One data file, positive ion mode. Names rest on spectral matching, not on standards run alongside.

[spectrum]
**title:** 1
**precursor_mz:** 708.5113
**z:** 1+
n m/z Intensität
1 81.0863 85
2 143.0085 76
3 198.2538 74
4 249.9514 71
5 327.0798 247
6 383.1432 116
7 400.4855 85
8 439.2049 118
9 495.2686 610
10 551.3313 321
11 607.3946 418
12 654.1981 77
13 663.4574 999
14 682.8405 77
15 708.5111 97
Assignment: Unassigned. It comes off at 17.7 min.

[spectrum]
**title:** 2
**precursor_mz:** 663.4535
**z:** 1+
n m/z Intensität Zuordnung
1 131.0920 34
2 189.1641 33
3 251.8327 33
4 327.0780 354
5 383.1404 134 C22H24O4P+
6 439.2033 298 C26H32O4P+
7 451.4981 32
8 495.2657 999 C30H40O4P+
9 551.3286 397 C34H48O4P+
10 607.3912 500 C38H56O4P+ (C4H8 lost)
11 663.4534 356 C42H64O4P+ precursor
Assignment: C42H63O4P, [M+H]+: Tris(2,4-di-tert-butylphenyl)phosphate or an isomer (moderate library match). CC(C)(C)c1ccc(OP(=O)(Oc2ccc(C(C)(C)C)cc2C(C)(C)C)Oc2ccc(C(C)(C)C)cc2C(C)(C)C)c(C(C)(C)C)c1. (Organic phosphoric acids and derivatives) Co-elutes with scan 1, which gives this ion as a fragment: possibly formed in the source. It comes off at 17.8 min.

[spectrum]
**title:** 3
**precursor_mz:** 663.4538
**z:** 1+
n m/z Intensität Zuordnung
1 96.9995 31
2 135.9422 41
3 166.8164 37
4 211.9898 31
5 238.7691 39
6 251.0467 77
7 327.0780 555
8 343.6648 31
9 383.1406 183 C22H24O4P+
10 439.2033 281 C26H32O4P+
11 453.3439 38
12 495.2660 999 C30H40O4P+
13 551.3287 476 C34H48O4P+
14 607.3912 799 C38H56O4P+ (C4H8 lost)
15 663.4541 796 C42H64O4P+ precursor
Assignment: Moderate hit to Tris(2,4-di-tert-butylphenyl)phosphate, c1(OP(=O)(Oc2ccc(C(C)(C)C)cc2C(C)(C)C)Oc2ccc(C(C)(C)C)cc2C(C)(C)C)ccc(C(C)(C)C)cc1C(C)(C)C; C42H63O4P as [M+H]+. The formula is firmer than the structure. It comes off at 17.9 min.

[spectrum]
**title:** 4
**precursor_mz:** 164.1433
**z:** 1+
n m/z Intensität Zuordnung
1 64.9151 25
2 72.9127 29
3 79.0541 54 C6H7+ (C5H11N lost)
4 106.0649 29 C7H8N+ (C4H10 lost)
5 111.8881 27
6 117.1215 24
7 120.0807 53 C8H10N+ (C3H8 lost)
8 121.0885 140 C8H11N+•
9 122.0966 26 C8H12N+ (C3H6 lost)
10 124.9235 24
11 134.0964 200 C9H12N+ (C2H6 lost)
12 135.1040 144 C9H13N+•
13 149.1197 124 C10H15N+•
14 164.1432 999 C11H18N+ precursor
Assignment: C11H18N+; most likely C11H17N as [M+H]+. No structure assigned. Likely class: Pyridines and derivatives. (p = 0.94). It comes off at 17.9 min.

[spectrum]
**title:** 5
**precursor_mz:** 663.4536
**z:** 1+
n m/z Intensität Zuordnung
1 113.9963 42
2 155.1672 46
3 241.9211 45
4 247.1609 39
5 279.1305 50
6 279.7069 40
7 288.8081 45
8 303.0777 43
9 327.0784 388
10 339.8367 39
11 383.1411 137 C22H24O4P+
12 439.2029 251 C26H32O4P+
13 495.2661 995 C30H40O4P+
14 551.3289 614 C34H48O4P+
15 601.3141 43
16 607.3913 999 C38H56O4P+ (C4H8 lost)
17 663.4537 976 C42H64O4P+ precursor
Assignment: Tentative: Tris(2,4-di-tert-butylphenyl)phosphate (C42H63O4P, [M+H]+), CC(C)(C)c1ccc(OP(=O)(Oc2ccc(C(C)(C)C)cc2C(C)(C)C)Oc2ccc(C(C)(C)C)cc2C(C)(C)C)c(C(C)(C)C)c1, or a close isomer. Belongs to Organic acids and derivatives > Organic phosphoric acids and derivatives. It comes off at 17.9 min.

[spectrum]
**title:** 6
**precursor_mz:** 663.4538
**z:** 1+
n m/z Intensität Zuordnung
1 196.9061 32
2 251.0467 31
3 327.0779 436
4 383.1410 130 C22H24O4P+
5 391.6861 31
6 439.2033 248 C26H32O4P+
7 495.2658 999 C30H40O4P+
8 501.4675 34
9 551.3286 432 C34H48O4P+
10 607.3914 760 C38H56O4P+ (C4H8 lost)
11 663.4537 546 C42H64O4P+ precursor
Assignment: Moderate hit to Tris(2,4-di-tert-butylphenyl)phosphate, CC(C)(C)c1ccc(OP(=O)(Oc2ccc(C(C)(C)C)cc2C(C)(C)C)Oc2ccc(C(C)(C)C)cc2C(C)(C)C)c(C(C)(C)C)c1; C42H63O4P as [M+H]+. The formula is firmer than the structure. It comes off at 18.0 min.

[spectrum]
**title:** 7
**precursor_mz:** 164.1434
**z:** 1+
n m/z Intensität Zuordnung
1 89.8875 24
2 92.9708 20
3 103.9433 22
4 120.0807 40 C8H10N+ (C3H8 lost)
5 121.0885 146 C8H11N+•
6 134.0964 183 C9H12N+ (C2H6 lost)
7 135.1041 134 C9H13N+•
8 148.0608 26
9 148.0657 49
10 148.0710 69
11 148.0763 93
12 148.0820 99
13 148.0875 65
14 148.0928 58
15 148.0985 35
16 148.1123 45 C10H14N+ (CH4 lost)
17 149.1102 24
18 149.1199 111 C10H15N+•
19 164.1433 999 C11H18N+ precursor
Assignment: The ion is C11H18N+. (p = 1.00). It comes off at 18.0 min.
Structure candidates for C11H18N [M]+, most likely first: (2-ethylphenyl)-trimethylazanium, CCc1ccccc1[N+](C)(C)C (0.07); diethyl-methyl-phenylazanium, CC[N+](C)(CC)c1ccccc1 (0.06); ethyl-dimethyl-(2-methylphenyl)azanium, CC[N+](C)(C)c1ccccc1C (0.04); ethyl-dimethyl-(4-methylphenyl)azanium, CC[N+](C)(C)c1ccc(C)cc1 (0.03); none of these (0.80)

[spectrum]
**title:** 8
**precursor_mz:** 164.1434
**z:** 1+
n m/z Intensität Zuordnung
1 89.0118 21
2 90.8838 22
3 109.9604 19
4 120.0807 34 C8H10N+ (C3H8 lost)
5 121.0885 109 C8H11N+•
6 134.0963 99 C9H12N+ (C2H6 lost)
7 135.1042 132 C9H13N+•
8 149.1198 141 C10H15N+•
9 164.1433 999 C11H18N+ precursor
Assignment: C11H18N+; most likely C11H17N as [M+H]+. No structure assigned. (p = 0.95). It comes off at 18.1 min.

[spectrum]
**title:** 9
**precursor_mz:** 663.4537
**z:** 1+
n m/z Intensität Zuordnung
1 84.0148 44
2 90.9935 35
3 152.9155 34
4 222.0336 43
5 327.0782 363
6 353.0753 37
7 383.1409 109 C22H24O4P+
8 395.7307 36
9 420.0429 40
10 439.2035 326 C26H32O4P+
11 452.1832 48
12 495.2659 999 C30H40O4P+
13 513.1036 44
14 545.2352 40
15 551.3286 526 C34H48O4P+
16 607.3912 845 C38H56O4P+ (C4H8 lost)
17 663.4540 830 C42H64O4P+ precursor
Assignment: C42H63O4P, [M+H]+: Tris(2,4-di-tert-butylphenyl)phosphate or an isomer (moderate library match). CC(C)(C)c1ccc(OP(=O)(Oc2ccc(C(C)(C)C)cc2C(C)(C)C)Oc2ccc(C(C)(C)C)cc2C(C)(C)C)c(C(C)(C)C)c1. Class: Organic acids and derivatives > Organic phosphoric acids and derivatives. It comes off at 18.1 min.

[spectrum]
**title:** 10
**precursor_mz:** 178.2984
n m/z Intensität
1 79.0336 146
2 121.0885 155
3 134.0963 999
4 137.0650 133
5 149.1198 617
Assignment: Unassigned. It comes off at 18.1 min.

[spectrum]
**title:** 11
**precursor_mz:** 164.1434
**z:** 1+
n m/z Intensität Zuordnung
1 58.0565 22
2 121.0885 163 C8H11N+•
3 134.0963 184 C9H12N+ (C2H6 lost)
4 135.1041 115 C9H13N+•
5 149.1198 103 C10H15N+•
6 164.1433 999 C11H18N+ precursor
Assignment: C11H18N+; most likely C11H17N as [M+H]+. No structure assigned. Likely class: Pyridines and derivatives. (p = 0.94). It comes off at 18.2 min.

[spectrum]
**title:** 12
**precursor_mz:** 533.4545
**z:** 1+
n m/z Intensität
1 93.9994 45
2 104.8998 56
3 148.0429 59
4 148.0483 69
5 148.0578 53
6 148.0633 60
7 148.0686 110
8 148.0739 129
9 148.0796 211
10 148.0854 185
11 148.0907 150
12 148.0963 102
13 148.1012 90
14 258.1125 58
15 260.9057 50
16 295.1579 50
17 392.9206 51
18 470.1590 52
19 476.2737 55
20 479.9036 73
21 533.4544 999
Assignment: Unknown. It comes off at 18.2 min.

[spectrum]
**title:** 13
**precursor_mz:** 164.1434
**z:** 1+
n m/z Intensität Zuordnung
1 50.9329 25
2 57.8900 20
3 83.0074 18
4 106.0650 24 C7H8N+ (C4H10 lost)
5 120.0807 44 C8H10N+ (C3H8 lost)
6 121.0856 28
7 121.0885 145 C8H11N+•
8 121.9096 22
9 122.0969 23 C8H12N+ (C3H6 lost)
10 134.0964 177 C9H12N+ (C2H6 lost)
11 135.1043 103 C9H13N+•
12 148.1119 26 C10H14N+ (CH4 lost)
13 149.1199 109 C10H15N+•
14 164.1434 999 C11H18N+ precursor
Assignment: C11H18N+; most likely C11H17N as [M+H]+. No structure assigned. (p = 0.74). It comes off at 18.2 min.

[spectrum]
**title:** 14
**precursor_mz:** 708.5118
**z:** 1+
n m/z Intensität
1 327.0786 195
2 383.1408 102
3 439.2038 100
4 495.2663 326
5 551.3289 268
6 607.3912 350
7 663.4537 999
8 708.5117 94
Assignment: Not annotated. It comes off at 18.2 min.

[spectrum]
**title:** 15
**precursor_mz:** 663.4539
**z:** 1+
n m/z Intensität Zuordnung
1 96.0495 46
2 104.0042 33
3 115.9137 38
4 122.9929 33
5 130.9982 35
6 188.2068 36
7 229.8409 37
8 327.0783 358
9 383.1407 151 C22H24O4P+
10 439.2033 252 C26H32O4P+
11 470.5606 40
12 495.2662 999 C30H40O4P+
13 522.6697 40
14 551.3291 456 C34H48O4P+
15 607.3913 663 C38H56O4P+ (C4H8 lost)
16 663.4539 608 C42H64O4P+ precursor
Assignment: Formula C42H63O4P, ion [M+H]+. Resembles Tris(2,4-di-tert-butylphenyl)phosphate (CC(C)(C)c1ccc(OP(=O)(Oc2ccc(C(C)(C)C)cc2C(C)(C)C)Oc2ccc(C(C)(C)C)cc2C(C)(C)C)c(C(C)(C)C)c1) but not peak for peak; possibly an isomer. Possibly an in-source product of scan 14. It comes off at 18.2 min.

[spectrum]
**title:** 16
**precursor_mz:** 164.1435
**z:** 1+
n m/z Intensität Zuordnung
1 56.9995 20
2 63.9996 20
3 120.0807 57 C8H10N+ (C3H8 lost)
4 121.0885 142 C8H11N+•
5 134.0963 187 C9H12N+ (C2H6 lost)
6 135.1041 102 C9H13N+•
7 148.0606 23
8 148.0654 59
9 148.0708 57
10 148.0760 80
11 148.0818 98
12 148.0874 64
13 148.0925 60
14 148.0978 41
15 148.1123 34 C10H14N+ (CH4 lost)
16 148.1380 21
17 148.1439 29
18 149.1198 106 C10H15N+•
19 154.8452 21
20 164.1433 999 C11H18N+ precursor
Assignment: The ion is C11H18N+. (p = 1.00). It comes off at 18.3 min.
Structure candidates for C11H18N [M]+, most likely first: (2-ethylphenyl)-trimethylazanium, CCc1ccccc1[N+](C)(C)C (0.07); diethyl-methyl-phenylazanium, CC[N+](C)(CC)c1ccccc1 (0.06); ethyl-dimethyl-(2-methylphenyl)azanium, CC[N+](C)(C)c1ccccc1C (0.04); ethyl-dimethyl-(4-methylphenyl)azanium, CC[N+](C)(C)c1ccc(C)cc1 (0.03); none of these (0.80)

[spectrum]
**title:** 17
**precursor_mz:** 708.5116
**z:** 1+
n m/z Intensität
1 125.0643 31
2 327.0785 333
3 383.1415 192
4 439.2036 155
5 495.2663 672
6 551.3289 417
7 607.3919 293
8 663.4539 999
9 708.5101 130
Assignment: Not annotated. It comes off at 18.3 min.

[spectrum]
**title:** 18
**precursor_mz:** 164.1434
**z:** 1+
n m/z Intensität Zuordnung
1 53.9993 18
2 107.0727 26 C7H9N+•
3 120.0806 52 C8H10N+ (C3H8 lost)
4 121.0885 126 C8H11N+•
5 122.0959 26 C8H12N+ (C3H6 lost)
6 134.0963 170 C9H12N+ (C2H6 lost)
7 135.1041 146 C9H13N+•
8 143.9789 20
9 149.1198 135 C10H15N+•
10 164.1433 999 C11H18N+ precursor
Assignment: C11H18N+; most likely C11H17N as [M+H]+. No structure assigned. (p = 0.96). It comes off at 18.3 min.

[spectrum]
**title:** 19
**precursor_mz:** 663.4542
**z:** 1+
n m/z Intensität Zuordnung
1 83.9820 38
2 102.0920 46
3 148.9798 36
4 177.9391 40
5 251.0470 46
6 288.7604 45
7 327.0780 316
8 337.8570 41
9 383.1409 149 C22H24O4P+
10 425.3113 41
11 439.2034 257 C26H32O4P+
12 495.2660 961 C30H40O4P+
13 551.3287 633 C34H48O4P+
14 607.3912 999 C38H56O4P+ (C4H8 lost)
15 627.6300 43
16 663.4536 760 C42H64O4P+ precursor
Assignment: C42H63O4P, [M+H]+: Tris(2,4-di-tert-butylphenyl)phosphate or an isomer (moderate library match). CC(C)(C)c1ccc(OP(=O)(Oc2ccc(C(C)(C)C)cc2C(C)(C)C)Oc2ccc(C(C)(C)C)cc2C(C)(C)C)c(C(C)(C)C)c1. (Organic phosphoric acids and derivatives) May be an in-source fragment of scan 17. It comes off at 18.4 min.

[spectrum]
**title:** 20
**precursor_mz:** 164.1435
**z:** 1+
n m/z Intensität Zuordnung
1 120.0807 45 C8H10N+ (C3H8 lost)
2 121.0885 121 C8H11N+•
3 134.0963 180 C9H12N+ (C2H6 lost)
4 135.1041 131 C9H13N+•
5 148.1118 28 C10H14N+ (CH4 lost)
6 149.1199 104 C10H15N+•
7 164.1433 999 C11H18N+ precursor
Assignment: C11H18N+; most likely C11H17N as [M+H]+. No structure assigned. Likely class: Pyridines and derivatives. (p = 0.98). It comes off at 18.5 min.

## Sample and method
Sample origin: Escherichia coli
MS platform: Orbitrap Fusion Lumos
Preparation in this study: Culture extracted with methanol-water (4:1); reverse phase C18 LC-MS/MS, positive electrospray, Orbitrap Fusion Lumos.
Extract: methanol-water (4:1)
Method: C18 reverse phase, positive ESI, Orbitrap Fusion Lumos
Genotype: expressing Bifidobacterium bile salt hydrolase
Bile acid set: unconjugated (CD)
Material: bacterial culture
Treatment: cholic acid and deoxycholic acid
Strain: BL21(DE3)
Study: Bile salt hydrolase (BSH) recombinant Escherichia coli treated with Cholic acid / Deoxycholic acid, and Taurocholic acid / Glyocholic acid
